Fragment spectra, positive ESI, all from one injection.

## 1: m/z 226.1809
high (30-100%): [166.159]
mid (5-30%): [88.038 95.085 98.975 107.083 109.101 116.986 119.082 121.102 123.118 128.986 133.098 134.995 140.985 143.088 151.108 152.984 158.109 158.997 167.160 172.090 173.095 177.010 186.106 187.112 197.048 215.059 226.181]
Composition C13H24NO2+; not identified further. Estimated probability 0.91. Retention 3.8 min.
Peaks:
  m/z 95.085 C7H11+
  m/z 109.101 C8H13+
  m/z 121.102 C9H13+
  m/z 166.159 C11H20N+
  m/z 226.181 precursor

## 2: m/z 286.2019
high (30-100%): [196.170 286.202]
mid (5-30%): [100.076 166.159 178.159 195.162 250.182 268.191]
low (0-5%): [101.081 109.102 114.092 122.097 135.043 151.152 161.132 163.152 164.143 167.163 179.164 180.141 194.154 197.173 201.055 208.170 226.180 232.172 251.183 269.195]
Composition C15H28NO4+; not identified further. Estimated probability 0.98. Retention 3.4 min.
Peaks:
  m/z 100.076 C5H10NO+
  m/z 109.102 C8H13+
  m/z 114.092 C6H12NO+
  m/z 122.097 C8H12N+
  m/z 135.043 C8H7O2+
  m/z 161.132 C12H17+
  m/z 164.143 C11H18N+
  m/z 166.159 C11H20N+
  m/z 178.159 C12H20N+
  m/z 194.154 C12H20NO+
  m/z 196.170 C12H22NO+
  m/z 208.170 C13H22NO+
  m/z 226.180 C13H24NO2+
  m/z 268.191 C15H26NO3+
  m/z 286.202 precursor

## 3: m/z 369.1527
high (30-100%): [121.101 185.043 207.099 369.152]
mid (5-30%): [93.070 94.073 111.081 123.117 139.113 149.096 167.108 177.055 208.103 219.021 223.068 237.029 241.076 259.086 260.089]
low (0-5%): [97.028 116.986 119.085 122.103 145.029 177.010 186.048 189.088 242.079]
Ion C16H26NaO8+, likely [M+Na]+ of C16H26O8; structure open. Likely class: Prenol lipids. Estimated probability 0.96. Retention 3.5 min.
Peaks:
  m/z 93.070 C7H9+
  m/z 111.081 C7H11O+
  m/z 121.101 C9H13+
  m/z 123.117 C9H15+
  m/z 139.113 C9H15O+
  m/z 149.096 C10H13O+
  m/z 167.108 C10H15O2+
  m/z 177.055 C10H9O3+
  m/z 185.043 C6H10NaO5+
  m/z 207.099 C10H16NaO3+
  m/z 369.152 precursor

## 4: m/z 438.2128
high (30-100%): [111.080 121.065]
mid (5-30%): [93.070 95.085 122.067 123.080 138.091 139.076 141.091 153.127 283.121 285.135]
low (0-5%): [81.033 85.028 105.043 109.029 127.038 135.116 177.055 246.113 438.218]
Tentative composition C22H32NO8+. Estimated probability 0.55. Retention 3.4 min.
Peaks:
  m/z 93.070 C7H9+
  m/z 95.085 C7H11+
  m/z 111.080 C7H11O+
  m/z 121.065 C8H9O+
  m/z 123.080 C8H11O+
  m/z 138.091 C8H12NO+
  m/z 139.076 C8H11O2+
  m/z 141.091 C8H13O2+
  m/z 153.127 C10H17O+

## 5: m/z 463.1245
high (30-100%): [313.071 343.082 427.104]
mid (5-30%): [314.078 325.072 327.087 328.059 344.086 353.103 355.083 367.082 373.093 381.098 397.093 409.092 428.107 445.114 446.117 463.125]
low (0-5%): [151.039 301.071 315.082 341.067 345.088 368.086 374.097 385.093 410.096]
Formula C22H22O11, ion [M+H]+. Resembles Scoparin (COc1cc(-c2cc(=O)c3c(O)cc(O)c(C4OC(CO)C(O)C(O)C4O)c3o2)ccc1O) but not peak for peak; possibly an isomer. Ambiguous: Isoscoparin (COc1cc(-c2cc(=O)c3c(O)c(C4OC(CO)C(O)C(O)C4O)c(O)cc3o2)ccc1O) fits too. (Flavonoids). Retention 3.9 min.
Peaks:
  m/z 313.071 C17H13O6+
  m/z 325.072 C18H13O6+
  m/z 343.082 C18H15O7+
  m/z 353.103 C20H17O6+
  m/z 367.082 C20H15O7+
  m/z 373.093 C19H17O8+
  m/z 385.093 C20H17O8+
  m/z 397.093 C21H17O8+
  m/z 409.092 C22H17O8+
  m/z 427.104 C22H19O9+
  m/z 445.114 C22H21O10+
  m/z 463.125 precursor

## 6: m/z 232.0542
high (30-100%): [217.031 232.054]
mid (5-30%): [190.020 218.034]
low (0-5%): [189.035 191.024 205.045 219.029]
Ion C11H10N3OS+, likely [M+H]+ of C11H9N3OS; structure open. Estimated probability 0.98. Retention 3.3 min.
Chance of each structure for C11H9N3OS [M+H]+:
  COc1cccc2nc(-c3cscn3)[nH]c12 (in silico): 0.12
  none of these: 0.88
Peaks:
  m/z 190.020 C9H6N2OS+•
  m/z 217.031 C10H7N3OS+•
  m/z 232.054 precursor

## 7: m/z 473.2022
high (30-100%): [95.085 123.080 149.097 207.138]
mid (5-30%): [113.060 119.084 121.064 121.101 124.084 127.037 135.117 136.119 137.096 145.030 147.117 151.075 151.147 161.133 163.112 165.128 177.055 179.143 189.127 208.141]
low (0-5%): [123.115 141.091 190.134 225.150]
Ion C22H33O11+, likely [M+H]+ of C22H32O11; structure open. Estimated probability 0.90. Retention 3.6 min.
Peaks:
  m/z 95.085 C7H11+
  m/z 113.060 C6H9O2+
  m/z 121.064 C8H9O+
  m/z 121.101 C9H13+
  m/z 123.080 C8H11O+
  m/z 135.117 C10H15+
  m/z 137.096 C9H13O+
  m/z 141.091 C8H13O2+
  m/z 147.117 C11H15+
  m/z 149.097 C10H13O+
  m/z 151.075 C9H11O2+
  m/z 151.147 C11H19+
  m/z 161.133 C12H17+
  m/z 163.112 C11H15O+
  m/z 165.128 C11H17O+
  m/z 177.055 C10H9O3+
  m/z 179.143 C12H19O+
  m/z 189.127 C13H17O+
  m/z 207.138 C13H19O2+

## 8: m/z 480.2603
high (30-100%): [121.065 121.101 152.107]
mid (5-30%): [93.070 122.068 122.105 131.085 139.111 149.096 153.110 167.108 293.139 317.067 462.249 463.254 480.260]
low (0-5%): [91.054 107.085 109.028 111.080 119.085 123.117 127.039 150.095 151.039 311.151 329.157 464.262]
Ion C25H38NO8+, likely [M+H]+ of C25H37NO8; structure open. Likely class: Saccharolipids. Estimated probability 0.91. Retention 3.9 min.
Peaks:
  m/z 93.070 C7H9+
  m/z 121.065 C8H9O+
  m/z 121.101 C9H13+
  m/z 131.085 C10H11+
  m/z 139.111 C9H15O+
  m/z 149.096 C10H13O+
  m/z 151.039 C8H7O3+
  m/z 152.107 C9H14NO+
  m/z 293.139 C16H21O5+
  m/z 462.249 C25H36NO7+
  m/z 480.260 precursor

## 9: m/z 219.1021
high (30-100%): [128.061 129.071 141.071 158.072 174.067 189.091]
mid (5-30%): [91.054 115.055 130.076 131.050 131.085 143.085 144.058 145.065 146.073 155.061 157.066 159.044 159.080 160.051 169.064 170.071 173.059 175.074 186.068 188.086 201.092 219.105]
Composition C13H15O3+; not identified further. Estimated probability 1.00. Retention 3.7 min.
Peaks:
  m/z 91.054 C7H7+
  m/z 115.055 C9H7+
  m/z 128.061 C10H8+•
  m/z 129.071 C10H9+
  m/z 131.085 C10H11+
  m/z 141.071 C11H9+
  m/z 143.085 C11H11+
  m/z 145.065 C10H9O+
  m/z 146.073 C10H10O+•
  m/z 157.066 C11H9O+
  m/z 158.072 C11H10O+•
  m/z 159.044 C10H7O2+
  m/z 159.080 C11H11O+
  m/z 169.064 C12H9O+
  m/z 173.059 C11H9O2+
  m/z 174.067 C11H10O2+•
  m/z 175.074 C11H11O2+
  m/z 186.068 C12H10O2+•
  m/z 189.091 C12H13O2+

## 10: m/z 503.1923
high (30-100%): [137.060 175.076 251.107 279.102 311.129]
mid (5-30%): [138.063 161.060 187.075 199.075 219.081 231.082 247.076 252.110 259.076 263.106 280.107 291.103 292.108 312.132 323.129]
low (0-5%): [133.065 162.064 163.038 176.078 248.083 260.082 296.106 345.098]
Neutral formula C26H32O11 ([M+H-H2O]+); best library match Dehydrodiconiferyl alcohol 4-O-beta-D-glucopyranoside, SMILES COc1cc(C2Oc3c(OC)cc(C=CCO)cc3C2CO)ccc1OC1OC(CO)C(O)C(O)C1O. Isomers are not excluded. Compound class: 2-arylbenzofuran flavonoids. Retention 3.8 min.
Peaks:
  m/z 133.065 C9H9O+
  m/z 137.060 C8H9O2+
  m/z 161.060 C10H9O2+
  m/z 175.076 C11H11O2+
  m/z 187.075 C12H11O2+
  m/z 199.075 C13H11O2+
  m/z 219.081 C16H11O+
  m/z 247.076 C17H11O2+
  m/z 251.107 C17H15O2+
  m/z 259.076 C18H11O2+
  m/z 263.106 C18H15O2+
  m/z 279.102 C18H15O3+
  m/z 291.103 C19H15O3+
  m/z 292.108 C19H16O3+•
  m/z 311.129 C19H19O4+
  m/z 323.129 C20H19O4+

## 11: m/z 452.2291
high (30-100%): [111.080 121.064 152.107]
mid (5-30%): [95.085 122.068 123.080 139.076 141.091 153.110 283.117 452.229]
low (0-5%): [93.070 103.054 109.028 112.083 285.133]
Formula only (level 4): ion C23H34NO8+; adduct uncertain. Retention 3.5 min.
Peaks:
  m/z 93.070 C7H9+
  m/z 95.085 C7H11+
  m/z 111.080 C7H11O+
  m/z 121.064 C8H9O+
  m/z 123.080 C8H11O+
  m/z 139.076 C8H11O2+
  m/z 141.091 C8H13O2+
  m/z 152.107 C9H14NO+
  m/z 283.117 C14H19O6+
  m/z 285.133 C14H21O6+
  m/z 452.229 precursor

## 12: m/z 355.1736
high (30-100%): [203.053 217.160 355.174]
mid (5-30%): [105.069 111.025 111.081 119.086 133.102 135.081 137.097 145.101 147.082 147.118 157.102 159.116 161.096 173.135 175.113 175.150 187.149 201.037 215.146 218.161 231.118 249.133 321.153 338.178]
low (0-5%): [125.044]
Ion C16H28NaO7+, likely [M+Na]+ of C16H28O7; structure open. Estimated probability 0.91. Retention 3.6 min.
Peaks:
  m/z 105.069 C8H9+
  m/z 111.081 C7H11O+
  m/z 119.086 C9H11+
  m/z 125.044 C3H9O5+
  m/z 135.081 C9H11O+
  m/z 137.097 C9H13O+
  m/z 145.101 C11H13+
  m/z 157.102 C12H13+
  m/z 159.116 C12H15+
  m/z 161.096 C11H13O+
  m/z 187.149 C14H19+
  m/z 201.037 C6H10NaO6+
  m/z 203.053 C6H12NaO6+
  m/z 217.160 C15H21O+
  m/z 249.133 C11H21O6+
  m/z 355.174 precursor

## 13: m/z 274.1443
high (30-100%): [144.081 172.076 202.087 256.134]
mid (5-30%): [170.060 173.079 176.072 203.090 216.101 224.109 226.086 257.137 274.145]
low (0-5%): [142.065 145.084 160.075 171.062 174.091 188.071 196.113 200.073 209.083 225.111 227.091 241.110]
Ion C16H20NO3+, likely [M+H]+ of C16H19NO3; structure open. Likely class: Quinolines and derivatives. Estimated probability 0.93. Retention 3.3 min.
Chance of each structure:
  COc1c(CC2OC2(C)C)c(=O)n(C)c2ccccc12 as [M+H]+: 0.14
  Edulinine, COc1c(CC(O)C(C)(C)O)c(=O)n(C)c2ccccc12 as [M+H-H2O]+: 0.11
  Orijanone, COc1c(CC(=O)C(C)C)c(=O)n(C)c2ccccc12 as [M+H]+: 0.11
  COc1c2c(nc3c(C)cccc13)OC(C(C)(C)O)C2 as [M+H]+ (in silico): 0.06
  none of these: 0.58
Peaks:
  m/z 144.081 C10H10N+
  m/z 170.060 C11H8NO+
  m/z 172.076 C11H10NO+
  m/z 174.091 C11H12NO+
  m/z 188.071 C11H10NO2+
  m/z 202.087 C12H12NO2+
  m/z 216.101 C13H14NO2+
  m/z 226.086 C14H12NO2+
  m/z 256.134 C16H18NO2+
  m/z 274.145 precursor

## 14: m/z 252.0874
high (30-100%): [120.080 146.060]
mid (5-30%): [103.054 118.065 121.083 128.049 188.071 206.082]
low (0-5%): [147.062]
Composition C12H14NO5+; not identified further. Estimated probability 1.00. Retention 3.2 min.
Peaks:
  m/z 103.054 C8H7+
  m/z 118.065 C8H8N+
  m/z 120.080 C8H10N+
  m/z 128.049 C9H6N+
  m/z 146.060 C9H8NO+
  m/z 188.071 C11H10NO2+
  m/z 206.082 C11H12NO3+

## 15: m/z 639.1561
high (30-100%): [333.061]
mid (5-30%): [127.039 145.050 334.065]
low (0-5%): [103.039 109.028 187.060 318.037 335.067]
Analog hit: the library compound | CC(O)(CC(=O)O)CC(=O)OCC1OC(Oc2c(-c3ccc(O)cc3)oc3cc(O)cc(O)c3c2=O)C(O)C(O)C1O | [M+H]+ | delta +46.0055 | +CH2O2. Ion C28H31O17+, neutral C28H30O17. Retention 3.9 min.
Peaks:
  m/z 103.039 C4H7O3+
  m/z 109.028 C6H5O2+
  m/z 127.039 C6H7O3+
  m/z 145.050 C6H9O4+
  m/z 333.061 C16H13O8+

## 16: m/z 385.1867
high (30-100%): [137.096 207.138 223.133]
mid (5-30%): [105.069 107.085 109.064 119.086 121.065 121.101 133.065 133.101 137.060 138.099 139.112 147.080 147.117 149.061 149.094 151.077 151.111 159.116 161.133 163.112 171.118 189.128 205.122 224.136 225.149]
Ion C19H29O8+, likely [M+H]+ of C19H28O8; structure open. Estimated probability 0.78. Retention 3.6 min.
Peaks:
  m/z 105.069 C8H9+
  m/z 107.085 C8H11+
  m/z 109.064 C7H9O+
  m/z 119.086 C9H11+
  m/z 121.065 C8H9O+
  m/z 121.101 C9H13+
  m/z 133.065 C9H9O+
  m/z 133.101 C10H13+
  m/z 137.060 C8H9O2+
  m/z 137.096 C9H13O+
  m/z 139.112 C9H15O+
  m/z 147.080 C10H11O+
  m/z 147.117 C11H15+
  m/z 151.111 C10H15O+
  m/z 159.116 C12H15+
  m/z 161.133 C12H17+
  m/z 163.112 C11H15O+
  m/z 171.118 C13H15+
  m/z 189.128 C13H17O+
  m/z 205.122 C13H17O2+
  m/z 207.138 C13H19O2+
  m/z 223.133 C13H19O3+
  m/z 225.149 C13H21O3+

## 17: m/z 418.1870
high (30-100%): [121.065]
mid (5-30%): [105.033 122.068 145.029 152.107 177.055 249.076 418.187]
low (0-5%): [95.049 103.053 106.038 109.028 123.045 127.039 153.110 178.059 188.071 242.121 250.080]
Ion C22H28NO7+, likely [M+H]+ of C22H27NO7; structure open. Estimated probability 0.96. Retention 3.6 min.
Chance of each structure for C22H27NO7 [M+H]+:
  CNCCc1ccc(OC2OC(COC(=O)c3ccccc3)C(O)C(O)C2O)cc1 (in silico): 0.20
  none of these: 0.80
Peaks:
  m/z 105.033 C7H5O+
  m/z 121.065 C8H9O+
  m/z 145.029 C9H5O2+
  m/z 152.107 C9H14NO+
  m/z 177.055 C10H9O3+
  m/z 249.076 C13H13O5+
  m/z 418.187 precursor

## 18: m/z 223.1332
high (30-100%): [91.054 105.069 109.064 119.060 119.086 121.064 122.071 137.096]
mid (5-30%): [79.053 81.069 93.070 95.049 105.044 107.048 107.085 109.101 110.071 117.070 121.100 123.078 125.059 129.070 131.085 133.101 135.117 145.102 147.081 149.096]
Composition C13H19O3+; not identified further. Estimated probability 0.99. May be an in-source fragment of scan 16. Retention 3.6 min.
Peaks:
  m/z 81.069 C6H9+
  m/z 91.054 C7H7+
  m/z 93.070 C7H9+
  m/z 95.049 C6H7O+
  m/z 105.069 C8H9+
  m/z 107.048 C7H7O+
  m/z 107.085 C8H11+
  m/z 109.064 C7H9O+
  m/z 109.101 C8H13+
  m/z 117.070 C9H9+
  m/z 119.086 C9H11+
  m/z 121.064 C8H9O+
  m/z 121.100 C9H13+
  m/z 125.059 C7H9O2+
  m/z 129.070 C10H9+
  m/z 131.085 C10H11+
  m/z 133.101 C10H13+
  m/z 135.117 C10H15+
  m/z 137.096 C9H13O+
  m/z 145.102 C11H13+
  m/z 147.081 C10H11O+
  m/z 149.096 C10H13O+

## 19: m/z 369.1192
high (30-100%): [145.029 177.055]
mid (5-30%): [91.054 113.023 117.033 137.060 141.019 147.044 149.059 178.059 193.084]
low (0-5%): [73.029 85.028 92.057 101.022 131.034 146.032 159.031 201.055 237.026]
Ion C17H21O9+, likely [M+H]+ of C17H20O9; structure open. Estimated probability 0.98. Retention 3.4 min.
Chance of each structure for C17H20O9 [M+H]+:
  3-O-Feruloylquinic acid, COc1cc(C=CC(=O)OC2CC(O)(C(=O)O)CC(O)C2O)ccc1O: 0.05
  4-Feruloylquinic acid, COc1cc(C=CC(=O)OC2C(O)CC(O)(C(=O)O)CC2O)ccc1O: 0.05
  none of these: 0.90
Peaks:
  m/z 85.028 C4H5O2+
  m/z 91.054 C7H7+
  m/z 113.023 C5H5O3+
  m/z 117.033 C8H5O+
  m/z 137.060 C8H9O2+
  m/z 141.019 C6H5O4+
  m/z 145.029 C9H5O2+
  m/z 147.044 C9H7O2+
  m/z 149.059 C9H9O2+
  m/z 177.055 C10H9O3+

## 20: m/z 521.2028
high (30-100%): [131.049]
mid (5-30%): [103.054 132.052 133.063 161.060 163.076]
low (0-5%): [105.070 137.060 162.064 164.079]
Composition C26H33O11+; not identified further. Estimated probability 1.00. Retention 3.3 min.
Peaks:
  m/z 103.054 C8H7+
  m/z 131.049 C9H7O+
  m/z 161.060 C10H9O2+
  m/z 163.076 C10H11O2+

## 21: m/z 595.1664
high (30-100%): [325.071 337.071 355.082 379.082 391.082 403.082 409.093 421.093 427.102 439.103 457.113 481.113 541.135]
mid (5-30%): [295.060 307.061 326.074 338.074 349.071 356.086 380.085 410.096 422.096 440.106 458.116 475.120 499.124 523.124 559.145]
[M+H]+ of Vicenin 2 (C27H30O15); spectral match. O=c1cc(-c2ccc(O)cc2)oc2c(C3OC(CO)C(O)C(O)C3O)c(O)c(C3OC(CO)C(O)C(O)C3O)c(O)c12 The spectrum does not separate it from 5,7-dihydroxy-3-(4-hydroxyphenyl)-6,8-bis[3,4,5-trihydroxy-6-(hydroxymethyl)oxan-2-yl]chromen-4-one (O=c1c(-c2ccc(O)cc2)coc2c(C3OC(CO)C(O)C(O)C3O)c(O)c(C3OC(CO)C(O)C(O)C3O)c(O)c12). Compound class: Phenylpropanoids and polyketides > Flavonoids. Retention 3.3 min.
Peaks:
  m/z 295.060 C17H11O5+
  m/z 307.061 C18H11O5+
  m/z 325.071 C18H13O6+
  m/z 337.071 C19H13O6+
  m/z 355.082 C19H15O7+
  m/z 427.102 C22H19O9+
  m/z 457.113 C23H21O10+
  m/z 481.113 C25H21O10+
  m/z 499.124 C25H23O11+
  m/z 523.124 C27H23O11+
  m/z 541.135 C27H25O12+
  m/z 559.145 C27H27O13+

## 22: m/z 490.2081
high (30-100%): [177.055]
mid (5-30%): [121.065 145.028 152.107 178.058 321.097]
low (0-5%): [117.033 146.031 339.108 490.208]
Ion C25H32NO9+, likely [M+H]+ of C25H31NO9; structure open. Estimated probability 0.97. Retention 3.7 min.
Chance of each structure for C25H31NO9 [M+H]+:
  CNCCc1ccc(OC2OC(COC(=O)C=Cc3ccc(O)c(OC)c3)C(O)C(O)C2O)cc1 (in silico): 0.23
  none of these: 0.77
Peaks:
  m/z 121.065 C8H9O+
  m/z 145.028 C9H5O2+
  m/z 152.107 C9H14NO+
  m/z 177.055 C10H9O3+
  m/z 321.097 C16H17O7+
  m/z 490.208 precursor

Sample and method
Source given for the study: food metagenome
Mass spectrometer: maXis
Study design: Global FoodOmics survey of fruit and vegetable metabolomes from many different foods, extracted with ethanol and profiled by untargeted LC-MS/MS. Each food item is a separate sample, with blanks and a standard mix as controls.
Sample metadata: extract: ethanol; method: dilution 1x
Dataset: GFOP - Food - Plate16 fruit/veg
Tags: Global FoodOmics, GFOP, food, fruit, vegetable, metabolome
